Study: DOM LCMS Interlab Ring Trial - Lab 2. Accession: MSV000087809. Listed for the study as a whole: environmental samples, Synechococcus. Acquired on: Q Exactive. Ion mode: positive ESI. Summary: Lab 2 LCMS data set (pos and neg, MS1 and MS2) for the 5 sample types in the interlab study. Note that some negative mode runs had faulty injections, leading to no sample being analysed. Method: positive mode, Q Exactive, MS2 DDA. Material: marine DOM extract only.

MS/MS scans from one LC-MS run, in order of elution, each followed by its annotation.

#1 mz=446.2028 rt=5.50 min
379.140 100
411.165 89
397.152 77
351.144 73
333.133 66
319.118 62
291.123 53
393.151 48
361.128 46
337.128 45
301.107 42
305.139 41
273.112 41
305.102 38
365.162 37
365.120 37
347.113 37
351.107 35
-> Likely formula C20H28O10 ([M+NH4]+, ion C20H32NO10+). Confidence 0.97.
Fragment ions: 411.165: C20H27O9+ (loss of H2O + NH3); 379.140: C19H23O8+ (loss of CH9NO2); 361.128: C19H21O7+ (loss of CH11NO3); 351.144: C18H23O7+ (loss of C2H9NO3); 351.107: C17H19O8+ (loss of C3H13NO2); 347.113: C18H19O7+ (loss of C2H13NO3); 337.128: C17H21O7+; 333.133: C18H21O6+; 319.118: C17H19O6+; 305.139: C17H21O5+; 301.107: C17H17O5+

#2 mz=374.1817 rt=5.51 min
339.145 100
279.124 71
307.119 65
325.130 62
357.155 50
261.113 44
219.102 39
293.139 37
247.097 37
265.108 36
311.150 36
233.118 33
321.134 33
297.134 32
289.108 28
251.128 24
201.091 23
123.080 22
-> Likely formula C17H24O8 ([M+NH4]+, ion C17H28NO8+). Confidence 0.97.
Fragment ions: 357.155: C17H25O8+ (loss of NH3); 339.145: C17H23O7+ (loss of H2O + NH3); 325.130: C16H21O7+ (loss of CH7NO); 321.134: C17H21O6+ (loss of 2 H2O + NH3); 311.150: C16H23O6+ (loss of CH5NO2); 307.119: C16H19O6+ (loss of CH9NO2); 297.134: C15H21O6+ (loss of C2H7NO2); 293.139: C16H21O5+ (loss of CH7NO3); 289.108: C16H17O5+ (loss of CH11NO3); 279.124: C15H19O5+ (loss of C2H9NO3); 265.108: C14H17O5+; 261.113: C15H17O4+; 251.128: C14H19O4+; 247.097: C14H15O4+; 233.118: C14H17O3+; 201.091: C13H13O2+

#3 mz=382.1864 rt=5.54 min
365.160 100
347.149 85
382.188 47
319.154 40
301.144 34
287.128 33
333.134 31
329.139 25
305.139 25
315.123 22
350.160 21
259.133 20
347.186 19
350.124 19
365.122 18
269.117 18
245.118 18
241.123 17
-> Ion formula C19H28NO7+; adduct and structure open. Confidence 1.00.
Fragment ions: 382.188: C19H28NO7+ precursor; 365.160: C19H25O7+ (loss of NH3); 350.160: C18H24NO6+ (loss of CH4O); 347.149: C19H23O6+ (loss of H2O + NH3); 333.134: C18H21O6+ (loss of CH7NO); 329.139: C19H21O5+ (loss of 2 H2O + NH3); 319.154: C18H23O5+ (loss of CH5NO2); 315.123: C18H19O5+ (loss of CH9NO2); 305.139: C17H21O5+ (loss of C2H7NO2); 301.144: C18H21O4+ (loss of CH7NO3); 287.128: C17H19O4+ (loss of C2H9NO3); 269.117: C17H17O3+; 259.133: C16H19O3+; 245.118: C15H17O3+; 241.123: C16H17O2+

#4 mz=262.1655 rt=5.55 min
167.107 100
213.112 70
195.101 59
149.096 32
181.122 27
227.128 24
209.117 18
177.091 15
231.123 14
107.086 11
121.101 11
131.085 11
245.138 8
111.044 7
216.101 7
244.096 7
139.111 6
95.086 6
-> Likely formula C12H20O5 ([M+NH4]+, ion C12H24NO5+). Confidence 0.99.
Fragment ions: 245.138: C12H21O5+ (loss of NH3); 231.123: C11H19O5+ (loss of CH5N); 227.128: C12H19O4+ (loss of H2O + NH3); 213.112: C11H17O4+ (loss of CH7NO); 209.117: C12H17O3+ (loss of 2 H2O + NH3); 195.101: C11H15O3+ (loss of CH9NO2); 181.122: C11H17O2+ (loss of CH7NO3); 177.091: C11H13O2+ (loss of CH11NO3); 167.107: C10H15O2+ (loss of C2H9NO3); 149.096: C10H13O+; 139.111: C9H15O+; 131.085: C10H11+; 121.101: C9H13+; 111.044: C6H7O2+; 107.086: C8H11+; 95.086: C7H11+

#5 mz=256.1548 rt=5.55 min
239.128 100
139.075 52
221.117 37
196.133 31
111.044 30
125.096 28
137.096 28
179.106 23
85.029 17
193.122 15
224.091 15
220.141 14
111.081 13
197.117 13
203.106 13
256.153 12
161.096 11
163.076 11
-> Ion formula C13H22NO4+; adduct and structure open. Confidence 0.99.
Fragment ions: 256.153: C13H22NO4+ precursor; 239.128: C13H19O4+ (loss of NH3); 221.117: C13H17O3+ (loss of H2O + NH3); 203.106: C13H15O2+ (loss of 2 H2O + NH3); 197.117: C11H17O3+ (loss of C2H5NO); 196.133: C11H18NO2+ (loss of C2H4O2); 193.122: C12H17O2+ (loss of CH5NO2); 179.106: C11H15O2+ (loss of C2H7NO2); 163.076: C10H11O2+ (loss of C3H11NO2); 161.096: C11H13O+ (loss of C2H9NO3); 139.075: C8H11O2+; 137.096: C9H13O+; 125.096: C8H13O+; 111.081: C7H11O+; 111.044: C6H7O2+; 85.029: C4H5O2+

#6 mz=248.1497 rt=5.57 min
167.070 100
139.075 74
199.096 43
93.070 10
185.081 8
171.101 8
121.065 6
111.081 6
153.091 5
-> Likely formula C11H18O5 ([M+NH4]+, ion C11H22NO5+). Likely class: Keto acids and derivatives. Confidence 0.99.
Fragment ions: 199.096: C10H15O4+ (loss of CH7NO); 185.081: C9H13O4+ (loss of C2H9NO); 171.101: C9H15O3+ (loss of C2H7NO2); 167.070: C9H11O3+ (loss of C2H11NO2); 153.091: C9H13O2+ (loss of C2H9NO3); 139.075: C8H11O2+; 121.065: C8H9O+; 111.081: C7H11O+; 93.070: C7H9+

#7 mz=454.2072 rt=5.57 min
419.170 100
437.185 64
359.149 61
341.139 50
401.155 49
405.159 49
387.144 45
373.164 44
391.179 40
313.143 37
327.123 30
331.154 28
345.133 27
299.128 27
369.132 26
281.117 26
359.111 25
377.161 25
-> Likely formula C22H28O9 ([M+NH4]+, ion C22H32NO9+). Confidence 0.96.
Fragment ions: 419.170: C22H27O8+ (loss of H2O + NH3); 387.144: C21H23O7+ (loss of CH9NO2); 377.161: C20H25O7+ (loss of C2H7NO2); 373.164: C21H25O6+ (loss of CH7NO3); 369.132: C21H21O6+ (loss of CH11NO3); 359.149: C20H23O6+ (loss of C2H9NO3); 345.133: C19H21O6+; 341.139: C20H21O5+; 331.154: C19H23O5+; 327.123: C19H19O5+; 313.143: C19H21O4+

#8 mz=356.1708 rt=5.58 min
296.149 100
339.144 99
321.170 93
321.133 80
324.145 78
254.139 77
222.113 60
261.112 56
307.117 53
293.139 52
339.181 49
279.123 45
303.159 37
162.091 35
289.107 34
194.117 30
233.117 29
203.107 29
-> Ion formula C17H26NO7+; adduct and structure open. Confidence 1.00.
Fragment ions: 339.144: C17H23O7+ (loss of NH3); 324.145: C16H22NO6+ (loss of CH4O); 321.133: C17H21O6+ (loss of H2O + NH3); 307.117: C16H19O6+ (loss of CH7NO); 296.149: C15H22NO5+ (loss of C2H4O2); 293.139: C16H21O5+ (loss of CH5NO2); 289.107: C16H17O5+ (loss of CH9NO2); 279.123: C15H19O5+ (loss of C2H7NO2); 261.112: C15H17O4+ (loss of C2H9NO3); 254.139: C13H20NO4+; 233.117: C14H17O3+; 222.113: C12H16NO3+; 203.107: C13H15O2+; 194.117: C11H16NO2+; 162.091: C10H12NO+

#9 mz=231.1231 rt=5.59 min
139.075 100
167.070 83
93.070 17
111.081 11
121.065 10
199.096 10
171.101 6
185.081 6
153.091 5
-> Likely formula C11H18O5 ([M+H]+, ion C11H19O5+). Confidence 0.99.
Fragment ions: 199.096: C10H15O4+ (loss of CH4O); 185.081: C9H13O4+ (loss of C2H6O); 171.101: C9H15O3+ (loss of C2H4O2); 167.070: C9H11O3+ (loss of C2H8O2); 153.091: C9H13O2+ (loss of C2H6O3); 139.075: C8H11O2+ (loss of C3H8O3); 121.065: C8H9O+; 111.081: C7H11O+; 93.070: C7H9+
Structure candidates for C11H18O5 [M+H]+, most likely first: dimethyl 4-oxononanedioate, COC(=O)CCCCC(=O)CCC(=O)OC, p=0.18; other, p=0.82

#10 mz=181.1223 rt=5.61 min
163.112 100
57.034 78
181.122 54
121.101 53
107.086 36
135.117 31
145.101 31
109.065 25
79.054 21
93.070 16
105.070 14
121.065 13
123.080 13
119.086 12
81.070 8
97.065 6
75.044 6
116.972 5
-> Ion formula C11H17O2+; adduct and structure open. Possibly formed in the source. Confidence 1.00.
Fragment ions: 181.122: C11H17O2+ precursor; 163.112: C11H15O+ (loss of H2O); 145.101: C11H13+ (loss of 2 H2O); 135.117: C10H15+ (loss of CH2O2); 121.101: C9H13+ (loss of C2H4O2); 121.065: C8H9O+ (loss of C3H8O); 119.086: C9H11+ (loss of C2H6O2); 109.065: C7H9O+ (loss of C4H8O); 107.086: C8H11+ (loss of C3H6O2); 105.070: C8H9+ (loss of C3H8O2); 97.065: C6H9O+ (loss of C5H8O); 93.070: C7H9+ (loss of C4H8O2); 81.070: C6H9+; 79.054: C6H7+; 75.044: C3H7O2+; 57.034: C3H5O+

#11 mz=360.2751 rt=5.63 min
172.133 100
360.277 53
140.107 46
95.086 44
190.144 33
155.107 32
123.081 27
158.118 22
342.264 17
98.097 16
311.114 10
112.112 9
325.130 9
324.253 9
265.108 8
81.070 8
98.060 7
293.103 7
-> Unassigned.

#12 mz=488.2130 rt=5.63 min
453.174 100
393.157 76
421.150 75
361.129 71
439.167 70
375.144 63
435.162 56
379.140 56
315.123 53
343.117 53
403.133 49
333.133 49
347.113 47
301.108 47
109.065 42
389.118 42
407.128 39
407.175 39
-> Ion formula C22H34NO11+; adduct and structure open. Another ion of the same compound would help confirm this. Confidence 0.91.
Fragment ions: 453.174: C22H29O10+ (loss of H2O + NH3); 421.150: C21H25O9+ (loss of CH9NO2); 379.140: C19H23O8+; 375.144: C20H23O7+; 361.129: C19H21O7+; 343.117: C19H19O6+; 109.065: C7H9O+

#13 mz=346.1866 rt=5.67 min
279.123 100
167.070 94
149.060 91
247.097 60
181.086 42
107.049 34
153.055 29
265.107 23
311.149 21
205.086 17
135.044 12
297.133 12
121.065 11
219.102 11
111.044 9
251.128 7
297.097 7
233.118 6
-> Likely formula C16H24O7 ([M+NH4]+, ion C16H28NO7+). Confidence 0.98.
Fragment ions: 311.149: C16H23O6+ (loss of H2O + NH3); 297.133: C15H21O6+ (loss of CH7NO); 279.123: C15H19O5+ (loss of CH9NO2); 265.107: C14H17O5+ (loss of C2H11NO2); 251.128: C14H19O4+ (loss of C2H9NO3); 247.097: C14H15O4+ (loss of C2H13NO3); 233.118: C14H17O3+; 219.102: C13H15O3+; 181.086: C10H13O3+; 167.070: C9H11O3+; 153.055: C8H9O3+; 149.060: C9H9O2+; 135.044: C8H7O2+; 121.065: C8H9O+; 111.044: C6H7O2+; 107.049: C7H7O+

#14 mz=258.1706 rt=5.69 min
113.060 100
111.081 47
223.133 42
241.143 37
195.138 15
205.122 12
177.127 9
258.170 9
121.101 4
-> Ion formula C13H24NO4+; adduct and structure open. Likely class: Lactones. Confidence 1.00.
Fragment ions: 258.170: C13H24NO4+ precursor; 241.143: C13H21O4+ (loss of NH3); 223.133: C13H19O3+ (loss of H2O + NH3); 205.122: C13H17O2+ (loss of 2 H2O + NH3); 195.138: C12H19O2+ (loss of CH5NO2); 177.127: C12H17O+ (loss of CH7NO3); 121.101: C9H13+; 113.060: C6H9O2+; 111.081: C7H11O+

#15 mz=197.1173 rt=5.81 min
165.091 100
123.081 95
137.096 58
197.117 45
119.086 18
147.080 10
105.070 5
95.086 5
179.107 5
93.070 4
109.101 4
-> Ion formula C11H17O3+; adduct and structure open. Confidence 1.00.
Fragment ions: 197.117: C11H17O3+ precursor; 179.107: C11H15O2+ (loss of H2O); 165.091: C10H13O2+ (loss of CH4O); 147.080: C10H11O+ (loss of CH6O2); 137.096: C9H13O+ (loss of C2H4O2); 119.086: C9H11+ (loss of C2H6O3); 109.101: C8H13+ (loss of C3H4O3); 105.070: C8H9+ (loss of C3H8O3); 95.086: C7H11+; 93.070: C7H9+

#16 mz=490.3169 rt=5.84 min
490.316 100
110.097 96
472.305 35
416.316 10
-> Ion formula C28H44NO6+; adduct and structure open. Confidence 1.00.
Fragment ions: 490.316: C28H44NO6+ precursor; 472.305: C28H42NO5+ (loss of H2O); 416.316: C26H42NO3+ (loss of C2H2O3); 110.097: C7H12N+

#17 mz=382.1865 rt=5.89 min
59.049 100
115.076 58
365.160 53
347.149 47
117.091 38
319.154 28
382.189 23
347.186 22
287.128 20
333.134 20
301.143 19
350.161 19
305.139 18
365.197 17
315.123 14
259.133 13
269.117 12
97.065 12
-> Likely formula C19H24O7 ([M+NH4]+, ion C19H28NO7+). Confidence 0.97.
Fragment ions: 382.189: C19H28NO7+ precursor; 365.160: C19H25O7+ (loss of NH3); 350.161: C18H24NO6+ (loss of CH4O); 347.149: C19H23O6+ (loss of H2O + NH3); 333.134: C18H21O6+ (loss of CH7NO); 319.154: C18H23O5+ (loss of CH5NO2); 315.123: C18H19O5+ (loss of CH9NO2); 305.139: C17H21O5+ (loss of C2H7NO2); 301.143: C18H21O4+ (loss of CH7NO3); 287.128: C17H19O4+ (loss of C2H9NO3); 269.117: C17H17O3+; 259.133: C16H19O3+; 117.091: C6H13O2+; 115.076: C6H11O2+; 97.065: C6H9O+; 59.049: C3H7O+

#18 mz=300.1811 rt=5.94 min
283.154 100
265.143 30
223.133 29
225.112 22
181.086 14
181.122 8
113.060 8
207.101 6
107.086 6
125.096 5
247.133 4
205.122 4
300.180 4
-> Likely formula C15H22O5 ([M+NH4]+, ion C15H26NO5+). Confidence 0.99.
Fragment ions: 300.180: C15H26NO5+ precursor; 283.154: C15H23O5+ (loss of NH3); 265.143: C15H21O4+ (loss of H2O + NH3); 247.133: C15H19O3+ (loss of 2 H2O + NH3); 225.112: C12H17O4+ (loss of C3H9NO); 223.133: C13H19O3+ (loss of C2H7NO2); 207.101: C12H15O3+ (loss of C3H11NO2); 205.122: C13H17O2+ (loss of C2H9NO3); 181.122: C11H17O2+; 181.086: C10H13O3+; 125.096: C8H13O+; 113.060: C6H9O2+; 107.086: C8H11+

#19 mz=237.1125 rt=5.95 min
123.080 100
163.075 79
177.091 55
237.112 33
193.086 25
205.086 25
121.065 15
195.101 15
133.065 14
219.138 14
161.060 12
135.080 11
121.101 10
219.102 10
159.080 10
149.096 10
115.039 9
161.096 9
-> Ion formula C13H17O4+; adduct and structure open. Confidence 1.00.
Fragment ions: 237.112: C13H17O4+ precursor; 219.102: C13H15O3+ (loss of H2O); 205.086: C12H13O3+ (loss of CH4O); 195.101: C11H15O3+ (loss of C2H2O); 193.086: C11H13O3+ (loss of C2H4O); 177.091: C11H13O2+ (loss of C2H4O2); 163.075: C10H11O2+ (loss of C3H6O2); 161.096: C11H13O+ (loss of C2H4O3); 161.060: C10H9O2+ (loss of C3H8O2); 159.080: C11H11O+ (loss of C2H6O3); 149.096: C10H13O+ (loss of C3H4O3); 135.080: C9H11O+; 133.065: C9H9O+; 121.101: C9H13+; 121.065: C8H9O+; 115.039: C5H7O3+

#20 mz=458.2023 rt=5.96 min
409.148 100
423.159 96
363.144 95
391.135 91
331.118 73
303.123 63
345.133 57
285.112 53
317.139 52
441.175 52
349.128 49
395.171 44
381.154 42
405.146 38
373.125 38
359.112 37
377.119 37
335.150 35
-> Ion formula C21H32NO10+; adduct and structure open. Confidence 1.00.
Fragment ions: 441.175: C21H29O10+ (loss of NH3); 409.148: C20H25O9+ (loss of CH7NO); 395.171: C20H27O8+ (loss of CH5NO2); 381.154: C19H25O8+ (loss of C2H7NO2); 363.144: C19H23O7+ (loss of C2H9NO3); 359.112: C19H19O7+ (loss of C2H13NO3); 349.128: C18H21O7+; 345.133: C19H21O6+; 335.150: C18H23O6+; 331.118: C18H19O6+; 317.139: C18H21O5+

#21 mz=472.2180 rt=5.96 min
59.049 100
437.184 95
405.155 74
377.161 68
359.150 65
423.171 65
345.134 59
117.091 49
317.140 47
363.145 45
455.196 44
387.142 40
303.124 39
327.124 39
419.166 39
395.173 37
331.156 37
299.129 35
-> Likely formula C22H30O10 ([M+NH4]+, ion C22H34NO10+). Confidence 0.94.
Fragment ions: 405.155: C21H25O8+ (loss of CH9NO2); 377.161: C20H25O7+ (loss of C2H9NO3); 363.145: C19H23O7+; 359.150: C20H23O6+; 345.134: C19H21O6+; 331.156: C19H23O5+; 327.124: C19H19O5+; 117.091: C6H13O2+; 59.049: C3H7O+

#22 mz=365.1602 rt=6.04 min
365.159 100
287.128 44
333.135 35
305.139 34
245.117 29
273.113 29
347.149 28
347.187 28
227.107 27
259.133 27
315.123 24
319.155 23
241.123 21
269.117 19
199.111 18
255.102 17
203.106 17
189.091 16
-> Ion formula C19H25O7+; adduct and structure open. Confidence 1.00.
Fragment ions: 365.159: C19H25O7+ precursor; 347.149: C19H23O6+ (loss of H2O); 333.135: C18H21O6+ (loss of CH4O); 319.155: C18H23O5+ (loss of CH2O2); 315.123: C18H19O5+ (loss of CH6O2); 305.139: C17H21O5+ (loss of C2H4O2); 287.128: C17H19O4+ (loss of C2H6O3); 273.113: C16H17O4+ (loss of C3H8O3); 269.117: C17H17O3+ (loss of C2H8O4); 259.133: C16H19O3+; 255.102: C16H15O3+; 245.117: C15H17O3+; 241.123: C16H17O2+; 227.107: C15H15O2+; 203.106: C13H15O2+; 199.111: C14H15O+; 189.091: C12H13O2+

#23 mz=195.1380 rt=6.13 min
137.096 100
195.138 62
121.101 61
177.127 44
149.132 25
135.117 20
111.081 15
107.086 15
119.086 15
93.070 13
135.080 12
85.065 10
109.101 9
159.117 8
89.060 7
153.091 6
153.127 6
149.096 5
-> Ion formula C12H19O2+; adduct and structure open. Confidence 1.00.
Fragment ions: 195.138: C12H19O2+ precursor; 177.127: C12H17O+ (loss of H2O); 159.117: C12H15+ (loss of 2 H2O); 153.127: C10H17O+ (loss of C2H2O); 153.091: C9H13O2+ (loss of C3H6); 149.132: C11H17+ (loss of CH2O2); 149.096: C10H13O+ (loss of C2H6O); 137.096: C9H13O+ (loss of C3H6O); 135.117: C10H15+ (loss of C2H4O2); 135.080: C9H11O+ (loss of C3H8O); 121.101: C9H13+ (loss of C3H6O2); 119.086: C9H11+ (loss of C3H8O2); 111.081: C7H11O+ (loss of C5H8O); 109.101: C8H13+ (loss of C4H6O2); 107.086: C8H11+ (loss of C4H8O2); 93.070: C7H9+; 85.065: C5H9O+

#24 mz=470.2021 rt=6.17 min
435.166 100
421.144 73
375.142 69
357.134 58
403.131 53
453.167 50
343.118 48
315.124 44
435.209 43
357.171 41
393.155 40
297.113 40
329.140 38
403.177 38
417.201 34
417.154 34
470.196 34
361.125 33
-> Ion formula C22H32NO10+; adduct and structure open. Confidence 1.00.
Fragment ions: 435.166: C22H27O9+ (loss of H2O + NH3); 417.201: C19H31NO9+•; 417.154: C22H25O8+ (loss of 2 H2O + NH3); 393.155: C20H25O8+ (loss of C2H7NO2); 357.171: C21H25O5+; 357.134: C20H21O6+; 343.118: C19H19O6+; 329.140: C19H21O5+

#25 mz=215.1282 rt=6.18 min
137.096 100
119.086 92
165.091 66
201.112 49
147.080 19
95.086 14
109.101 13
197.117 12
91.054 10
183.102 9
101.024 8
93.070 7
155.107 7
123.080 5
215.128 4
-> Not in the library, but it fragments like 10-Methoxy-10-oxodecanoic acid (COC(=O)CCCCCCCCC(=O)O) offset by -2.0157 = -H2. That gives C11H18O4 ([M+H]+). Treat the relationship as a lead only.
Fragment ions: 215.128: C11H19O4+ precursor; 201.112: C10H17O4+ (loss of CH2); 183.102: C10H15O3+ (loss of CH4O); 165.091: C10H13O2+ (loss of CH6O2); 147.080: C10H11O+ (loss of CH8O3); 137.096: C9H13O+ (loss of C2H6O3); 119.086: C9H11+ (loss of C2H8O4); 109.101: C8H13+; 95.086: C7H11+; 93.070: C7H9+; 91.054: C7H7+

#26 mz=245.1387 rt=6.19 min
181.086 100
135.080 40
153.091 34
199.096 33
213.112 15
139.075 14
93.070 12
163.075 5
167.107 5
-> Likely formula C12H20O5 ([M+H]+, ion C12H21O5+). Confidence 0.98.
Fragment ions: 213.112: C11H17O4+ (loss of CH4O); 199.096: C10H15O4+ (loss of C2H6O); 181.086: C10H13O3+ (loss of C2H8O2); 167.107: C10H15O2+ (loss of C2H6O3); 163.075: C10H11O2+ (loss of C2H10O3); 153.091: C9H13O2+ (loss of C3H8O3); 139.075: C8H11O2+; 135.080: C9H11O+; 93.070: C7H9+

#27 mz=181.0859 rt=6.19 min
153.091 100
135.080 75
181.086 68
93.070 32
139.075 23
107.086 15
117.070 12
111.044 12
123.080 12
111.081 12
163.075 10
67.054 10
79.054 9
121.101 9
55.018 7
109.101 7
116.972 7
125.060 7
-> Ion formula C10H13O3+; adduct and structure open. Confidence 1.00. May be an in-source fragment of 26.
Fragment ions: 181.086: C10H13O3+ precursor; 163.075: C10H11O2+ (loss of H2O); 153.091: C9H13O2+ (loss of CO); 139.075: C8H11O2+ (loss of C2H2O); 135.080: C9H11O+ (loss of CH2O2); 125.060: C7H9O2+ (loss of C3H4O); 117.070: C9H9+ (loss of CH2O2 + H2O); 111.081: C7H11O+ (loss of C3H2O2); 111.044: C6H7O2+ (loss of C4H6O); 109.101: C8H13+ (loss of C2O3); 107.086: C8H11+ (loss of C2H2O3); 93.070: C7H9+ (loss of C3H4O3); 79.054: C6H7+; 67.054: C5H7+; 55.018: C3H3O+

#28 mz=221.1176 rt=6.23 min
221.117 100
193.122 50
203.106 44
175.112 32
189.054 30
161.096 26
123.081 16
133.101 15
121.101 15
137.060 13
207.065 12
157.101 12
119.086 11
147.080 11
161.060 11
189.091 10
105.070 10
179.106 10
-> Ion formula C13H17O3+; adduct and structure open. Confidence 1.00.
Fragment ions: 221.117: C13H17O3+ precursor; 203.106: C13H15O2+ (loss of H2O); 193.122: C12H17O2+ (loss of CO); 189.091: C12H13O2+ (loss of CH4O); 179.106: C11H15O2+ (loss of C2H2O); 175.112: C12H15O+ (loss of CH2O2); 161.096: C11H13O+ (loss of C2H4O2); 161.060: C10H9O2+ (loss of C3H8O); 157.101: C12H13+ (loss of CH2O2 + H2O); 147.080: C10H11O+ (loss of C3H6O2); 137.060: C8H9O2+ (loss of C5H8O); 133.101: C10H13+ (loss of C3H4O3); 121.101: C9H13+; 119.086: C9H11+; 105.070: C8H9+

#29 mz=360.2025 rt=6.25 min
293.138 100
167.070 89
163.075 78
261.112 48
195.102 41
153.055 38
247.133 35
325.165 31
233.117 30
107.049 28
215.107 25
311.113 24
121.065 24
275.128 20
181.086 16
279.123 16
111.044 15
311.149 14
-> Likely formula C17H26O7 ([M+NH4]+, ion C17H30NO7+). Confidence 0.99.
Fragment ions: 325.165: C17H25O6+ (loss of H2O + NH3); 311.149: C16H23O6+ (loss of CH7NO); 293.138: C16H21O5+ (loss of CH9NO2); 279.123: C15H19O5+ (loss of C2H11NO2); 275.128: C16H19O4+ (loss of CH11NO3); 261.112: C15H17O4+ (loss of C2H13NO3); 247.133: C15H19O3+; 233.117: C14H17O3+; 215.107: C14H15O2+; 195.102: C11H15O3+; 181.086: C10H13O3+; 167.070: C9H11O3+; 163.075: C10H11O2+; 153.055: C8H9O3+; 121.065: C8H9O+; 111.044: C6H7O2+; 107.049: C7H7O+
